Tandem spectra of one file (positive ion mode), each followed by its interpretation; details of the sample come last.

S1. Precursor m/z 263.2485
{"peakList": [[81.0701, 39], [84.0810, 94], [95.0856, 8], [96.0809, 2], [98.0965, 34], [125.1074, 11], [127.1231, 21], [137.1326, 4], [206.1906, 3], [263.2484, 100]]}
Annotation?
Ion formula C17H31N2+; adduct and structure open. (p = 0.99). RT = 366 s.
Annotated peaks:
- 263.2484 C17H31N2+ precursor
- 137.1326 C10H17+
- 127.1231 C7H15N2+
- 125.1074 C7H13N2+
- 98.0965 C6H12N+
- 95.0856 C7H11+
- 84.0810 C5H10N+
- 81.0701 C6H9+

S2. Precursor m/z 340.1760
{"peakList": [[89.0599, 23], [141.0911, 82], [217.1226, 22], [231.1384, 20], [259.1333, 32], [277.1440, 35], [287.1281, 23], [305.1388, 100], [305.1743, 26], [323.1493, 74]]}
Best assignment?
Likely formula C17H22O6 ([M+NH4]+, ion C17H26NO6+). (p = 0.91). RT = 367 s.
Annotated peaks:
- 323.1493 C17H23O6+
- 305.1388 C17H21O5+
- 287.1281 C17H19O4+
- 277.1440 C16H21O4+
- 259.1333 C16H19O3+
- 231.1384 C15H19O2+
- 217.1226 C14H17O2+
- 141.0911 C8H13O2+
- 89.0599 C4H9O2+

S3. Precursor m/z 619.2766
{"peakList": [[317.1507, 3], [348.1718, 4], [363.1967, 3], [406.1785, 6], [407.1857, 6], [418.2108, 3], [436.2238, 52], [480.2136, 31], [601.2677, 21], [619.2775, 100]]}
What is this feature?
Likely formula C33H38N4O8 ([M+H]+, ion C33H39N4O8+). Class: Tetrapyrroles and derivatives. (p = 0.90). RT = 369 s.
Annotated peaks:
- 619.2775 C33H39N4O8+ precursor
- 601.2677 C33H37N4O7+
- 480.2136 C26H30N3O6+
- 436.2238 C25H30N3O4+
- 407.1857 C25H27O5+
- 363.1967 C24H27O3+
- 348.1718 C21H22N3O2+
- 317.1507 C17H21N2O4+

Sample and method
Source given for the study: Ocean Environmental Samples
MS platform: Q Exactive
Run details: method: Q Exactive
Project: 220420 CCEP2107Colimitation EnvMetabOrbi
